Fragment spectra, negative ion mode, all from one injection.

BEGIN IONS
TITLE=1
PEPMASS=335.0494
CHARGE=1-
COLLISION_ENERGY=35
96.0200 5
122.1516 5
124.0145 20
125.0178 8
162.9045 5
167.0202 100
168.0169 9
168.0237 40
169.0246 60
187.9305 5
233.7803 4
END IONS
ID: Composition C10H7N8O6-; not identified further. Class: Imidazopyrimidines. It comes off at 1.5 min.
Peak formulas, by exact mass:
  169.0246 C6H5N2O4- (C4H2N6O2 lost)
  167.0202 C5H3N4O3- (C5H4N4O3 lost)
  124.0145 C4H2N3O2-
  96.0200 C3H2N3O-

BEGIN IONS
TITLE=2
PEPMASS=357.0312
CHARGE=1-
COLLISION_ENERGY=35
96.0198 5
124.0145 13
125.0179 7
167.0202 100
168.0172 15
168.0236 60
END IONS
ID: Composition C10H6N8NaO6-; not identified further. Another ion of the same compound would help confirm this. It comes off at 1.5 min.
Peak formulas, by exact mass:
  167.0202 C5H3N4O3- (C5H3N4NaO3 lost)
  124.0145 C4H2N3O2-
  96.0198 C3H2N3O-

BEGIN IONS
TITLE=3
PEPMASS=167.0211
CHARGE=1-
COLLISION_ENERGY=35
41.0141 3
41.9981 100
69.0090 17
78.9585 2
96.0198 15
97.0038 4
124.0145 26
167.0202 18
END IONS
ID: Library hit: Uric acid; C5H4N4O3; [M-H]-; Oc1nc(O)c2nc(O)[nH]c2n1. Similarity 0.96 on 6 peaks. Possibly an in-source product of scan 2. It comes off at 1.5 min.
Peak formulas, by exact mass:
  167.0202 precursor
  124.0145 C4H2N3O2- (HNCO lost)
  97.0038 C3HN2O2- (C2H2N2O lost)
  96.0198 C3H2N3O- (C2HNO2 lost)
  69.0090 C2HN2O- (C3H2N2O2 lost)
  41.9981 CNO- (C4H3N3O2 lost)

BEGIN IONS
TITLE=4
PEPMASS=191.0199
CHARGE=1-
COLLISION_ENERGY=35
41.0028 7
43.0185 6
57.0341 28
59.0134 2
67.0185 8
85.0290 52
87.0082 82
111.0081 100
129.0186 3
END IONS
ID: [M-H]- of Citric acid (C6H8O7); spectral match. O=C(O)CC(O)(CC(=O)O)C(=O)O. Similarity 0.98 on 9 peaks. It comes off at 1.5 min.
Peak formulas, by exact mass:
  129.0186 C5H5O4- (CH2O3 lost)
  111.0081 C5H3O3- (CH4O4 lost)
  87.0082 C3H3O3- (C3H4O4 lost)
  85.0290 C4H5O2- (C2H2O5 lost)
  67.0185 C4H3O- (C2H4O6 lost)
  59.0134 C2H3O2- acetate or sugar cross-ring ion
  57.0341 C3H5O- (C3H2O6 lost)
  43.0185 C2H3O- (C4H4O6 lost)
  41.0028 C2HO- (C4H6O6 lost)

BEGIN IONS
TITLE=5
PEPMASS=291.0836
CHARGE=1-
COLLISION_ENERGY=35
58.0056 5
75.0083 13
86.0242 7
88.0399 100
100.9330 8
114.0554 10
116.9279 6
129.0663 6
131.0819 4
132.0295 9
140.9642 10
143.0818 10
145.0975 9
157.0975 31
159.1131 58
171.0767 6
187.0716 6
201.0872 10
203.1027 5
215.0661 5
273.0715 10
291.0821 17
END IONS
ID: Level 2: EDTA | C10H16N2O8 | [M-H]- | O=C(O)CN(CCN(CC(=O)O)CC(=O)O)CC(=O)O. It comes off at 1.5 min.
Peak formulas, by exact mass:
  291.0821 precursor
  273.0715 C10H13N2O7- (H2O lost)
  215.0661 C8H11N2O5- (C2H4O3 lost)
  203.1027 C8H15N2O4- (C2O4 lost)
  201.0872 C8H13N2O4- (C2H2O4 lost)
  187.0716 C7H11N2O4- (C3H4O4 lost)
  171.0767 C7H11N2O3- (C3H4O5 lost)
  159.1131 C7H15N2O2- (C3O6 lost)
  157.0975 C7H13N2O2- (C3H2O6 lost)
  145.0975 C6H13N2O2- (C4H2O6 lost)
  143.0818 C6H11N2O2- (C4H4O6 lost)
  132.0295 C4H6NO4- (*N(CC(=O)O)CC(=O)O)
  131.0819 C5H11N2O2- (C5H4O6 lost)
  129.0663 C5H9N2O2- (C5H6O6 lost)
  114.0554 C5H8NO2- (C5H7NO6 lost)
  88.0399 C3H6NO2-
  86.0242 C3H4NO2-
  75.0083 C2H3O3-

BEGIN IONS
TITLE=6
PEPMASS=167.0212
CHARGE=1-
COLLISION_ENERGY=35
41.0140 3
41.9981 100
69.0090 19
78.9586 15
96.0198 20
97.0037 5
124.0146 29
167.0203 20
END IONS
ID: Neutral formula C5H4N4O3 ([M-H]-); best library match Uric acid, SMILES Oc1nc(O)c2nc(O)[nH]c2n1. Compound class: Organoheterocyclic compounds > Imidazopyrimidines. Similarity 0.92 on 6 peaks. It comes off at 1.6 min.
Peak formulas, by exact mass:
  167.0203 precursor
  124.0146 C4H2N3O2- (HNCO lost)
  97.0037 C3HN2O2- (C2H2N2O lost)
  96.0198 C3H2N3O- (C2HNO2 lost)
  69.0090 C2HN2O- (C3H2N2O2 lost)
  41.9981 CNO- (C4H3N3O2 lost)

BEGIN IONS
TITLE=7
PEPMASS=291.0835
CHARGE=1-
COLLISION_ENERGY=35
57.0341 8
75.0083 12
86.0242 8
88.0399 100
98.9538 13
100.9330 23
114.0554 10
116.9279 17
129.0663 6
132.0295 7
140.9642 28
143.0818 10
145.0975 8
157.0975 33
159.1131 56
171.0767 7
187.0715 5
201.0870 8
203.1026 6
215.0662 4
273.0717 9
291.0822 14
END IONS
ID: C10H16N2O8, [M-H]-: EDTA or an isomer (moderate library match). O=C(O)CN(CCN(CC(=O)O)CC(=O)O)CC(=O)O. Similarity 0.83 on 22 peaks. It comes off at 1.6 min.
Peak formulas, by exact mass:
  291.0822 precursor
  273.0717 C10H13N2O7- (H2O lost)
  215.0662 C8H11N2O5- (C2H4O3 lost)
  203.1026 C8H15N2O4- (C2O4 lost)
  201.0870 C8H13N2O4- (C2H2O4 lost)
  187.0715 C7H11N2O4- (C3H4O4 lost)
  171.0767 C7H11N2O3- (C3H4O5 lost)
  159.1131 C7H15N2O2- (C3O6 lost)
  157.0975 C7H13N2O2- (C3H2O6 lost)
  145.0975 C6H13N2O2- (C4H2O6 lost)
  143.0818 C6H11N2O2- (C4H4O6 lost)
  132.0295 C4H6NO4- (C6H9NO4 lost)
  129.0663 C5H9N2O2- (C5H6O6 lost)
  114.0554 C5H8NO2- (C5H7NO6 lost)
  88.0399 C3H6NO2-
  86.0242 C3H4NO2-
  75.0083 C2H3O3-

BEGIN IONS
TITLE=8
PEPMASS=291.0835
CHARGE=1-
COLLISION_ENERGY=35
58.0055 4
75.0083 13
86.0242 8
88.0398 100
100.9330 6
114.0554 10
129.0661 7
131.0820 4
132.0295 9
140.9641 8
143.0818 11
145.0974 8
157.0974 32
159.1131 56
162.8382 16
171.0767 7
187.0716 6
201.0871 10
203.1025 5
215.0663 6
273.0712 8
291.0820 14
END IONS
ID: Level 2: EDTA | C10H16N2O8 | [M-H]- | O=C(O)CN(CCN(CC(=O)O)CC(=O)O)CC(=O)O. Belongs to Carboxylic acids and derivatives. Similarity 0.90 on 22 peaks. It comes off at 1.7 min.
Peak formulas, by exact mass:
  291.0820 precursor
  273.0712 C10H13N2O7- (H2O lost)
  215.0663 C8H11N2O5- (C2H4O3 lost)
  203.1025 C8H15N2O4- (C2O4 lost)
  201.0871 C8H13N2O4- (C2H2O4 lost)
  187.0716 C7H11N2O4- (C3H4O4 lost)
  171.0767 C7H11N2O3- (C3H4O5 lost)
  159.1131 C7H15N2O2- (C3O6 lost)
  157.0974 C7H13N2O2- (C3H2O6 lost)
  145.0974 C6H13N2O2- (C4H2O6 lost)
  143.0818 C6H11N2O2- (C4H4O6 lost)
  132.0295 C4H6NO4- (*N(CC(=O)O)CC(=O)O)
  131.0820 C5H11N2O2- (C5H4O6 lost)
  129.0661 C5H9N2O2- (C5H6O6 lost)
  114.0554 C5H8NO2- (C5H7NO6 lost)
  88.0398 C3H6NO2-
  86.0242 C3H4NO2-
  75.0083 C2H3O3-

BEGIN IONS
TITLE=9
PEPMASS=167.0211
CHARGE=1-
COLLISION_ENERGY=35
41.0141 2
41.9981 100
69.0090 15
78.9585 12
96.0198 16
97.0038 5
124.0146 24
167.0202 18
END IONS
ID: Neutral formula C5H4N4O3 ([M-H]-); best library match Uric acid, SMILES c1(O)nc2c(O)nc(O)nc2[nH]1. Compound class: Organoheterocyclic compounds / Imidazopyrimidines. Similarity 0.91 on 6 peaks. It comes off at 1.7 min.
Peak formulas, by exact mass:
  167.0202 precursor
  124.0146 C4H2N3O2- (HNCO lost)
  97.0038 C3HN2O2- (C2H2N2O lost)
  96.0198 C3H2N3O- (C2HNO2 lost)
  69.0090 C2HN2O- (C3H2N2O2 lost)
  41.9981 CNO- (C4H3N3O2 lost)

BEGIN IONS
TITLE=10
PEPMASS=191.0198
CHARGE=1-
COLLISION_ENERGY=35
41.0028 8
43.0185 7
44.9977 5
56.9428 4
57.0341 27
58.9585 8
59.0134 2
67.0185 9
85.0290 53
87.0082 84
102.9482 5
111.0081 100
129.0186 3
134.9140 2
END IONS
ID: [M-H]-, C6H8O7, O=C(O)CC(O)(CC(=O)O)C(=O)O, Citric acid [level 2]. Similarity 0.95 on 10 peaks. It comes off at 1.7 min.
Peak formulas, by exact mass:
  129.0186 C5H5O4- (CH2O3 lost)
  111.0081 C5H3O3- (CH4O4 lost)
  87.0082 C3H3O3- (C3H4O4 lost)
  85.0290 C4H5O2- (C2H2O5 lost)
  67.0185 C4H3O- (C2H4O6 lost)
  59.0134 C2H3O2- acetate or sugar cross-ring ion
  57.0341 C3H5O- (C3H2O6 lost)
  43.0185 C2H3O- (C4H4O6 lost)
  41.0028 C2HO- (C4H6O6 lost)

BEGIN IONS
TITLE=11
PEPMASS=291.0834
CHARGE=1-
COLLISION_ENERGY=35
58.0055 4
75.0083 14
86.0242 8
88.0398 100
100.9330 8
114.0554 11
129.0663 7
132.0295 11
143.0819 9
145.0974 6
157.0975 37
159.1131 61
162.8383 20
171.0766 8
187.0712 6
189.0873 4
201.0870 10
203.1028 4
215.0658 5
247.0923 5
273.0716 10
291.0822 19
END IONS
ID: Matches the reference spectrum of EDTA. Formula C10H16N2O8, ion [M-H]-, structure O=C(O)CN(CCN(CC(=O)O)CC(=O)O)CC(=O)O. Belongs to Carboxylic acids and derivatives. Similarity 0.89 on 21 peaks. It comes off at 1.7 min.
Peak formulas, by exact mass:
  291.0822 precursor
  273.0716 C10H13N2O7- (H2O lost)
  247.0923 C9H15N2O6- (CO2 lost)
  215.0658 C8H11N2O5- (C2H4O3 lost)
  203.1028 C8H15N2O4- (C2O4 lost)
  201.0870 C8H13N2O4- (C2H2O4 lost)
  187.0712 C7H11N2O4- (C3H4O4 lost)
  171.0766 C7H11N2O3- (C3H4O5 lost)
  159.1131 C7H15N2O2- (C3O6 lost)
  157.0975 C7H13N2O2- (C3H2O6 lost)
  145.0974 C6H13N2O2- (C4H2O6 lost)
  143.0819 C6H11N2O2- (C4H4O6 lost)
  132.0295 C4H6NO4- (*N(CC(=O)O)CC(=O)O)
  129.0663 C5H9N2O2- (C5H6O6 lost)
  114.0554 C5H8NO2- (C5H7NO6 lost)
  88.0398 C3H6NO2-
  86.0242 C3H4NO2-
  75.0083 C2H3O3-

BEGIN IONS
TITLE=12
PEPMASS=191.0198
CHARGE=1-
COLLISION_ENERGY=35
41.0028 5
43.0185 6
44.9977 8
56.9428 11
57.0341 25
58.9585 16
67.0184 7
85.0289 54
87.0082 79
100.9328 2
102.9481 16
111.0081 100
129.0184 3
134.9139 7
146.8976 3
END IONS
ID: [M-H]- of Citric acid (C6H8O7); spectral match. O=C(O)CC(O)(CC(=O)O)C(=O)O. (Organic acids and derivatives / Carboxylic acids and derivatives). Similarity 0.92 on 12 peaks. It comes off at 1.7 min.
Peak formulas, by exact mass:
  129.0184 C5H5O4- (CH2O3 lost)
  111.0081 C5H3O3- (CH4O4 lost)
  87.0082 C3H3O3- (C3H4O4 lost)
  85.0289 C4H5O2- (C2H2O5 lost)
  67.0184 C4H3O- (C2H4O6 lost)
  57.0341 C3H5O- (C3H2O6 lost)
  44.9977 CHO2- (C5H6O5 lost)
  43.0185 C2H3O- (C4H4O6 lost)
  41.0028 C2HO- (C4H6O6 lost)

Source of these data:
Species: Homo sapiens
Acquired on: Thermo Orbitrap Fusion Lumos Tribrid
Preparation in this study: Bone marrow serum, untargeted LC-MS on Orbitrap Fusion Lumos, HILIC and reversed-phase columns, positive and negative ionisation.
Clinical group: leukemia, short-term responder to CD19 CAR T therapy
Treatment: CD19 CAR T cell therapy
Time: day 28 after CAR T infusion
Method: reversed-phase negative
Material: bone marrow serum
Data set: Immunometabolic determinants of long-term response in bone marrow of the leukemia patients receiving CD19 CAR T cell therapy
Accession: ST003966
